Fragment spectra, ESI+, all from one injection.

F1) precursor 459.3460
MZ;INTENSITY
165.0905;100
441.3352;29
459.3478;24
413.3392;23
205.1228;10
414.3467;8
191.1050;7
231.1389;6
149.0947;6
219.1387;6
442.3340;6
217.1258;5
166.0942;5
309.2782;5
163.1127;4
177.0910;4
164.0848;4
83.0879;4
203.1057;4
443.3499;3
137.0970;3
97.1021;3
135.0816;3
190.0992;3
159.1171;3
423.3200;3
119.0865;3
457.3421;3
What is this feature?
The ion is C29H47O4+. Class: Prenol lipids. (p = 0.99). Elutes at 7.8 min.
Peaks: m/z 149.0947 C10H13O+ | m/z 165.0905 C10H13O2+ | m/z 177.0910 C11H13O2+ | m/z 191.1050 C12H15O2+ | m/z 205.1228 C13H17O2+ | m/z 219.1387 C14H19O2+ | m/z 231.1389 C15H19O2+ | m/z 309.2782 C20H37O2+ | m/z 413.3392 C28H45O2+ (loss of CH2O2) | m/z 441.3352 C29H45O3+ (loss of H2O)

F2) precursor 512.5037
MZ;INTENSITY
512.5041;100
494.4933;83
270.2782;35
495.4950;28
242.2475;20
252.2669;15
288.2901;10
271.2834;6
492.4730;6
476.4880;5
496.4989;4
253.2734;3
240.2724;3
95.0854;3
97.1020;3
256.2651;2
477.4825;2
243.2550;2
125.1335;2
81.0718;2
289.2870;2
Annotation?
C32H66NO3+; most likely C32H65NO3 as [M+H]+. No structure assigned. Class: Sphingolipids. (p = 1.00). Elutes at 9.4 min.
Peaks: m/z 242.2475 C15H32NO+ | m/z 252.2669 C17H34N+ | m/z 270.2782 C17H36NO+ | m/z 288.2901 C17H38NO2+ | m/z 494.4933 C32H64NO2+ (loss of H2O) | m/z 512.5041 precursor

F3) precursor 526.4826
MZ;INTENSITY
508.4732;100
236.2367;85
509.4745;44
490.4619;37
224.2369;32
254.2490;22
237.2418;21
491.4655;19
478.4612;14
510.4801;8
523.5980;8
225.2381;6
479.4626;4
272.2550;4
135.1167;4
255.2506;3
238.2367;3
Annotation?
The ion is C32H64NO4+. (p = 1.00). Elutes at 9.0 min.
Peaks: m/z 224.2369 C15H30N+ | m/z 236.2367 C16H30N+ | m/z 254.2490 C16H32NO+ | m/z 478.4612 C31H60NO2+ (loss of CH4O2) | m/z 490.4619 C32H60NO2+ (loss of 2 H2O) | m/z 508.4732 C32H62NO3+ (loss of H2O)

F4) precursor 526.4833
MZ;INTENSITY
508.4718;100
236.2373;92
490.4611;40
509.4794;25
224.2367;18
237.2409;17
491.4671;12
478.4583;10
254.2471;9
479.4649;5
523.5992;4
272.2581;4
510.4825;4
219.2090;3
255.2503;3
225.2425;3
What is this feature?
The ion is C32H64NO4+. (p = 1.00). Elutes at 9.0 min.
Peaks: m/z 224.2367 C15H30N+ | m/z 236.2373 C16H30N+ | m/z 254.2471 C16H32NO+ | m/z 272.2581 C16H34NO2+ | m/z 478.4583 C31H60NO2+ (loss of CH4O2) | m/z 490.4611 C32H60NO2+ (loss of 2 H2O) | m/z 508.4718 C32H62NO3+ (loss of H2O)

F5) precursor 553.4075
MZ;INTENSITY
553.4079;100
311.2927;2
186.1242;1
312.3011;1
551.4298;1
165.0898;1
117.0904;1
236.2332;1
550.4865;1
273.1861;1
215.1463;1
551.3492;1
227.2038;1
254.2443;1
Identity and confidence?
The ion is C30H58NaO7+. Another ion of the same compound would help confirm this. (p = 0.91). Elutes at 8.8 min.
Peaks: m/z 117.0904 C6H13O2+ | m/z 165.0898 C10H13O2+ | m/z 273.1861 C18H25O2+ | m/z 311.2927 C20H39O2+ | m/z 553.4079 precursor

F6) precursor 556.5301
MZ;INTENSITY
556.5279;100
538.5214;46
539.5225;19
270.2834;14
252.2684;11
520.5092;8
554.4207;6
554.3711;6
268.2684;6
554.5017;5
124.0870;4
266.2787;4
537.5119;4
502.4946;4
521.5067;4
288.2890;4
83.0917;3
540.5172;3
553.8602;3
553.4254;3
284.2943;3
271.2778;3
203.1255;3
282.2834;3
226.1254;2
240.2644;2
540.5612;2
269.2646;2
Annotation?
C34H70NO4+; most likely C34H69NO4 as [M+H]+. No structure assigned. Class: Sphingolipids. (p = 0.94). Elutes at 9.3 min.
Peaks: m/z 252.2684 C17H34N+ | m/z 284.2943 C18H38NO+ | m/z 288.2890 C17H38NO2+ | m/z 502.4946 C34H64NO+ (loss of 3 H2O) | m/z 520.5092 C34H66NO2+ (loss of 2 H2O) | m/z 538.5214 C34H68NO3+ (loss of H2O) | m/z 556.5279 precursor

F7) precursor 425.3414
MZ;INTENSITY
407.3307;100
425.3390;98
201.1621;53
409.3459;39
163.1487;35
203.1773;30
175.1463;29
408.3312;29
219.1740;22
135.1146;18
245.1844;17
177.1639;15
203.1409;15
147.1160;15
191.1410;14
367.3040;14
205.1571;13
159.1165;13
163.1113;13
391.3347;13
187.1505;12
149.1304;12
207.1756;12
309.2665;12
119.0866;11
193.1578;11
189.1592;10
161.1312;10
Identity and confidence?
The ion is C29H45O2+. (p = 1.00). Elutes at 7.7 min.
Peaks: m/z 147.1160 C11H15+ | m/z 159.1165 C12H15+ | m/z 161.1312 C12H17+ | m/z 163.1113 C11H15O+ | m/z 163.1487 C12H19+ | m/z 177.1639 C13H21+ | m/z 193.1578 C13H21O+ | m/z 201.1621 C15H21+ | m/z 205.1571 C14H21O+ | m/z 219.1740 C15H23O+ | m/z 407.3307 C29H43O+ (loss of H2O) | m/z 425.3390 precursor

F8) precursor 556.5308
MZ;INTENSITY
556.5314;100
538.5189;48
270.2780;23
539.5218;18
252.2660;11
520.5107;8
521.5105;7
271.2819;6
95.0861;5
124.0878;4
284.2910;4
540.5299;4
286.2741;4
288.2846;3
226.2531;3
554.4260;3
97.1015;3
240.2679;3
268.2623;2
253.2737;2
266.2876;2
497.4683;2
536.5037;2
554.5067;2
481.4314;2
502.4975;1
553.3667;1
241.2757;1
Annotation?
C34H70NO4+; most likely C34H69NO4 as [M+H]+. No structure assigned. Class: Sphingolipids. (p = 0.97). Elutes at 9.3 min.
Peaks: m/z 95.0861 C7H11+ | m/z 97.1015 C7H13+ | m/z 226.2531 C15H32N+ | m/z 240.2679 C16H34N+ | m/z 268.2623 C17H34NO+ | m/z 270.2780 C17H36NO+ | m/z 286.2741 C17H36NO2+ | m/z 520.5107 C34H66NO2+ (loss of 2 H2O) | m/z 538.5189 C34H68NO3+ (loss of H2O) | m/z 556.5314 precursor

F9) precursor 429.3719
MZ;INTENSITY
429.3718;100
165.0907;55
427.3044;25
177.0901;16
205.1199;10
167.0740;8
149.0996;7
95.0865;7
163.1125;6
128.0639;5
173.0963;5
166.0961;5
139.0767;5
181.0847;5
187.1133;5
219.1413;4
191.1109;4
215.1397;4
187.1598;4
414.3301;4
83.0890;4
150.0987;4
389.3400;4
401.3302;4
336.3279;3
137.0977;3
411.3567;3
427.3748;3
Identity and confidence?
The ion is C29H49O2+. (p = 0.98). Elutes at 9.3 min.
Peaks: m/z 165.0907 C10H13O2+ | m/z 173.0963 C12H13O+ | m/z 177.0901 C11H13O2+ | m/z 389.3400 C26H45O2+ (loss of C3H4) | m/z 429.3718 precursor

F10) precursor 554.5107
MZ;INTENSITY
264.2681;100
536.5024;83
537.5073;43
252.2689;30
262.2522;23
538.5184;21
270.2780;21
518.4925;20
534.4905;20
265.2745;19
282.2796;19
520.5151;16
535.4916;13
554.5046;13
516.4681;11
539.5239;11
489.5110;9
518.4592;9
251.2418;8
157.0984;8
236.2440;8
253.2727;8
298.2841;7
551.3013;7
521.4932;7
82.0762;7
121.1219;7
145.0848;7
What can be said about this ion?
C34H68NO4+; most likely C34H67NO4 as [M+H]+. No structure assigned. Class: Organooxygen compounds. (p = 0.93). Elutes at 9.3 min.
Peaks: m/z 145.0848 C7H13O3+ | m/z 252.2689 C17H34N+ | m/z 262.2522 C18H32N+ | m/z 264.2681 C18H34N+ | m/z 270.2780 C17H36NO+ | m/z 282.2796 C18H36NO+ | m/z 518.4925 C34H64NO2+ (loss of 2 H2O) | m/z 536.5024 C34H66NO3+ (loss of H2O)

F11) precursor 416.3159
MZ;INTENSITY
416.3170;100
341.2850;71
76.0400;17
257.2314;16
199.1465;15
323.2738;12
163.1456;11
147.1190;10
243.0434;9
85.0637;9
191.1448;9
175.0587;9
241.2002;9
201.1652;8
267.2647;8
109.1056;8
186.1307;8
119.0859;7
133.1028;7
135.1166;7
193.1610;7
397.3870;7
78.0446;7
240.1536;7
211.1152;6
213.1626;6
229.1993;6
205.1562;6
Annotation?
The ion is C26H42NO3+. Class: Steroids and steroid derivatives. (p = 1.00). Elutes at 8.7 min.
Peaks: m/z 76.0400 C2H6NO2+ | m/z 85.0637 C5H9O+ | m/z 119.0859 C9H11+ | m/z 135.1166 C10H15+ | m/z 199.1465 C15H19+ | m/z 213.1626 C16H21+ | m/z 323.2738 C24H35+ (loss of C2H7NO3) | m/z 341.2850 C24H37O+ (loss of C2H5NO2) | m/z 416.3170 precursor
Structure candidates, most likely first: Glycolithocholic acid, CC(CCC(=O)NCC(=O)O)C1CCC2C3CCC4CC(O)CCC4(C)C3CCC12C as [M+H-H2O]+ (0.26) | CC(C(=O)N1CCOCC1)C1CCC2C3CC=C4CC(O)CCC4(C)C3CCC12C as [M+H]+ (0.04) | CC(=O)OC1CCC2(C)C(=CCC3C2CCC2(C)C(C(C)CCC(N)=O)CCC32)C1 as [M+H]+ (0.03) | other (0.67)

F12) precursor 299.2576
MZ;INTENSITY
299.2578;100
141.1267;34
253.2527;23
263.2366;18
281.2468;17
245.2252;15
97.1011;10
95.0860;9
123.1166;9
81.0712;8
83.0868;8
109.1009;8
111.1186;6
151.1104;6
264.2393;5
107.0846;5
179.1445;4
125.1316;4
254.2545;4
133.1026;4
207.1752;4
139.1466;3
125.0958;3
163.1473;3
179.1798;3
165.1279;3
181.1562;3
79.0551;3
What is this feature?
The ion is C18H35O3+. Class: Fatty Acyls. (p = 1.00). Elutes at 6.7 min.
Peaks: m/z 95.0860 C7H11+ | m/z 97.1011 C7H13+ | m/z 107.0846 C8H11+ | m/z 109.1009 C8H13+ | m/z 123.1166 C9H15+ | m/z 125.0958 C8H13O+ | m/z 125.1316 C9H17+ | m/z 141.1267 C9H17O+ | m/z 163.1473 C12H19+ | m/z 179.1798 C13H23+ | m/z 245.2252 C18H29+ (loss of 3 H2O) | m/z 253.2527 C17H33O+ (loss of CH2O2) | m/z 263.2366 C18H31O+ (loss of 2 H2O) | m/z 281.2468 C18H33O2+ (loss of H2O) | m/z 299.2578 precursor

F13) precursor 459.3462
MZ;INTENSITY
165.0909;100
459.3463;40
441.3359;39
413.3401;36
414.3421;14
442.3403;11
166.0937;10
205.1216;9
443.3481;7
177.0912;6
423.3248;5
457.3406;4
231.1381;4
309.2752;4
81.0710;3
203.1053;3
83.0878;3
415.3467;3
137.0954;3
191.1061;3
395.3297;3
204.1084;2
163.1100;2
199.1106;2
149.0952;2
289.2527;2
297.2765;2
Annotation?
The ion is C29H47O4+. Class: Prenol lipids. (p = 0.99). Elutes at 7.8 min.
Peaks: m/z 165.0909 C10H13O2+ | m/z 177.0912 C11H13O2+ | m/z 205.1216 C13H17O2+ | m/z 231.1381 C15H19O2+ | m/z 413.3401 C28H45O2+ (loss of CH2O2) | m/z 423.3248 C29H43O2+ (loss of 2 H2O) | m/z 441.3359 C29H45O3+ (loss of H2O)

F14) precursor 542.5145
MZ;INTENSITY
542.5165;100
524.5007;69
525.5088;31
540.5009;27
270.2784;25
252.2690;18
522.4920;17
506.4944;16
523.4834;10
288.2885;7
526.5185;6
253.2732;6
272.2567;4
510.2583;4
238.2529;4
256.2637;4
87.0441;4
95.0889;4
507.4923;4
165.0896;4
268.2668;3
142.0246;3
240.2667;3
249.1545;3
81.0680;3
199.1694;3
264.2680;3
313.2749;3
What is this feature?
C33H68NO4+; most likely C33H67NO4 as [M+H]+. No structure assigned. Class: Sphingolipids. (p = 0.94). Elutes at 9.1 min.
Peaks: m/z 87.0441 C4H7O2+ | m/z 165.0896 C10H13O2+ | m/z 199.1694 C12H23O2+ | m/z 238.2529 C16H32N+ | m/z 240.2667 C16H34N+ | m/z 252.2690 C17H34N+ | m/z 256.2637 C16H34NO+ | m/z 264.2680 C18H34N+ | m/z 270.2784 C17H36NO+ | m/z 272.2567 C16H34NO2+ | m/z 288.2885 C17H38NO2+ | m/z 313.2749 C19H37O3+ | m/z 506.4944 C33H64NO2+ (loss of 2 H2O) | m/z 524.5007 C33H66NO3+ (loss of H2O) | m/z 542.5165 precursor

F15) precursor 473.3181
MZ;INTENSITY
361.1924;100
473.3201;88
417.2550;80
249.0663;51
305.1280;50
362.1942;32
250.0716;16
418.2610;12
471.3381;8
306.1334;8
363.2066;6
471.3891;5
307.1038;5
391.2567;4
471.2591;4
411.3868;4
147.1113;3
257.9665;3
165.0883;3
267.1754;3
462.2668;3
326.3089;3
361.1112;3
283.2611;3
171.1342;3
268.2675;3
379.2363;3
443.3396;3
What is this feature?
C29H46O3P+; most likely C29H45O3P as [M+H]+. No structure assigned. Class: Benzene and substituted derivatives. (p = 0.91). Elutes at 8.4 min.
Peaks: m/z 249.0663 C13H14O3P+ | m/z 305.1280 C17H22O3P+ | m/z 361.1924 C21H30O3P+ | m/z 363.2066 C21H32O3P+ | m/z 417.2550 C25H38O3P+ (loss of C4H8) | m/z 473.3201 precursor
Structure candidates for C29H45O3P [M+H]+, most likely first: CC(C)(C)c1ccc(OP(C)(=O)Oc2ccc(C(C)(C)C)cc2C(C)(C)C)c(C(C)(C)C)c1 (0.25) | bis(2,4-ditert-butylphenyl) methyl phosphite, COP(Oc1ccc(C(C)(C)C)cc1C(C)(C)C)Oc1ccc(C(C)(C)C)cc1C(C)(C)C (0.14) | Cc1cc(C(C)(C)C)c(OP(O)Oc2ccc(C(C)(C)C)cc2C(C)(C)C)c(C(C)(C)C)c1 (0.11) | other (0.50)

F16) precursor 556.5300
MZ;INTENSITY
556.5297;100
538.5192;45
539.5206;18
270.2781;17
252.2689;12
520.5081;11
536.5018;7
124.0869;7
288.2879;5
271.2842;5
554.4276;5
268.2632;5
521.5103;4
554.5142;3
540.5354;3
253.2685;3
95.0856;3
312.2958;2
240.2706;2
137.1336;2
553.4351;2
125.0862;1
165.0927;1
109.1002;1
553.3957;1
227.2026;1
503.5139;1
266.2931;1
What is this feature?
C34H70NO4+; most likely C34H69NO4 as [M+H]+. No structure assigned. Class: Sphingolipids. (p = 0.96). Elutes at 9.3 min.
Peaks: m/z 95.0856 C7H11+ | m/z 252.2689 C17H34N+ | m/z 268.2632 C17H34NO+ | m/z 270.2781 C17H36NO+ | m/z 288.2879 C17H38NO2+ | m/z 520.5081 C34H66NO2+ (loss of 2 H2O) | m/z 538.5192 C34H68NO3+ (loss of H2O) | m/z 556.5297 precursor

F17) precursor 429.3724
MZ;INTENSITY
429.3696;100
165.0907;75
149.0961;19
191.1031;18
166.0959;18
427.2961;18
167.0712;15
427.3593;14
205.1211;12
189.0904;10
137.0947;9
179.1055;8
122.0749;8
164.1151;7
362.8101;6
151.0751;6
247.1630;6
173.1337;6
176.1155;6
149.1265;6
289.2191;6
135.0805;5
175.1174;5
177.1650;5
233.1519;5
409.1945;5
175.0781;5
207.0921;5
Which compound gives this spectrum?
The ion is C29H49O2+. (p = 0.98). Elutes at 9.3 min.
Peaks: m/z 135.0805 C9H11O+ | m/z 149.0961 C10H13O+ | m/z 151.0751 C9H11O2+ | m/z 165.0907 C10H13O2+ | m/z 179.1055 C11H15O2+ | m/z 189.0904 C12H13O2+ | m/z 205.1211 C13H17O2+ | m/z 233.1519 C15H21O2+ | m/z 429.3696 precursor

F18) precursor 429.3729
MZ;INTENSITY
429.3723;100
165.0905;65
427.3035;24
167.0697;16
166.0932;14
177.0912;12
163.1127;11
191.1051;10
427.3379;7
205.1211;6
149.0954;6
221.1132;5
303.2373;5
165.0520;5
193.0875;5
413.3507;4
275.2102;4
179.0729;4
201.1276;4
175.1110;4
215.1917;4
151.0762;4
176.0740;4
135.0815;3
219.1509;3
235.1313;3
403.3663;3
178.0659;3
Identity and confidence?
The ion is C29H49O2+. (p = 0.99). Elutes at 9.3 min.
Peaks: m/z 149.0954 C10H13O+ | m/z 165.0905 C10H13O2+ | m/z 175.1110 C12H15O+ | m/z 177.0912 C11H13O2+ | m/z 191.1051 C12H15O2+ | m/z 201.1276 C14H17O+ | m/z 205.1211 C13H17O2+ | m/z 429.3723 precursor

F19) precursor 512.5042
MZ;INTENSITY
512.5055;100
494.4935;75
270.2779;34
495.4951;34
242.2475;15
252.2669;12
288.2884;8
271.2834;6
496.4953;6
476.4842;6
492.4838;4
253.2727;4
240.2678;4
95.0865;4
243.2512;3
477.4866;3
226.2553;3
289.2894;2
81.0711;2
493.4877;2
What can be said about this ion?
C32H66NO3+; most likely C32H65NO3 as [M+H]+. No structure assigned. Class: Sphingolipids. (p = 1.00). Elutes at 9.4 min.
Peaks: m/z 240.2678 C16H34N+ | m/z 242.2475 C15H32NO+ | m/z 252.2669 C17H34N+ | m/z 270.2779 C17H36NO+ | m/z 288.2884 C17H38NO2+ | m/z 476.4842 C32H62NO+ (loss of 2 H2O) | m/z 494.4935 C32H64NO2+ (loss of H2O) | m/z 512.5055 precursor

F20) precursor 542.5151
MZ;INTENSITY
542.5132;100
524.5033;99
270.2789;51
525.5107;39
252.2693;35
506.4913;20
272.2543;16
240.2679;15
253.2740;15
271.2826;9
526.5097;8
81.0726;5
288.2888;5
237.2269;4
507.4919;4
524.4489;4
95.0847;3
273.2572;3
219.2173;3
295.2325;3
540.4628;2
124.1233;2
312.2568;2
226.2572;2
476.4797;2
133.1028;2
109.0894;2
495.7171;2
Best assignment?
C33H68NO4+; most likely C33H67NO4 as [M+H]+. No structure assigned. Class: Sphingolipids. (p = 0.98). Elutes at 9.4 min.
Peaks: m/z 240.2679 C16H34N+ | m/z 252.2693 C17H34N+ | m/z 270.2789 C17H36NO+ | m/z 288.2888 C17H38NO2+ | m/z 506.4913 C33H64NO2+ (loss of 2 H2O) | m/z 524.5033 C33H66NO3+ (loss of H2O) | m/z 542.5132 precursor

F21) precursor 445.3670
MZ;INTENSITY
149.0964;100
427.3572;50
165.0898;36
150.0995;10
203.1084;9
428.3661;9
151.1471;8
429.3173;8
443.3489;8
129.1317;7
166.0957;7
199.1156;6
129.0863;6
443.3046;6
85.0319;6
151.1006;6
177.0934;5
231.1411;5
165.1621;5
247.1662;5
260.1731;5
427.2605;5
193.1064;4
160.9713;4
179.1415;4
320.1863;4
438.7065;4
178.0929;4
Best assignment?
The ion is C29H49O3+. (p = 0.97). Elutes at 7.5 min.
Peaks: m/z 149.0964 C10H13O+ | m/z 151.1471 C11H19+ | m/z 165.0898 C10H13O2+ | m/z 179.1415 C12H19O+ | m/z 427.3572 C29H47O2+ (loss of H2O)

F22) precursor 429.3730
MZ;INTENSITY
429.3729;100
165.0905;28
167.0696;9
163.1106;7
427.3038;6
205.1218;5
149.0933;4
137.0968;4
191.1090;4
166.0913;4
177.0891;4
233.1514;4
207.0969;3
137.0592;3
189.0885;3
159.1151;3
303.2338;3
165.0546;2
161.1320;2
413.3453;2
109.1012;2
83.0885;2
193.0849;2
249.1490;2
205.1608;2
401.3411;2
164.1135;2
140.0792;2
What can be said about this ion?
The ion is C29H49O2+. (p = 0.97). Elutes at 9.1 min.
Peaks: m/z 109.1012 C8H13+ | m/z 137.0592 C8H9O2+ | m/z 137.0968 C9H13O+ | m/z 161.1320 C12H17+ | m/z 163.1106 C11H15O+ | m/z 165.0905 C10H13O2+ | m/z 205.1218 C13H17O2+ | m/z 401.3411 C27H45O2+ (loss of C2H4) | m/z 429.3729 precursor

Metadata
Organism or sample type: Homo sapiens
MS platform: maXis
Study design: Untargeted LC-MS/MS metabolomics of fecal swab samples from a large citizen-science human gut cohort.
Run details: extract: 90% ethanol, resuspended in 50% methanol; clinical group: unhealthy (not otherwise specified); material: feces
Study: AmericanGut3K dataset
Accession: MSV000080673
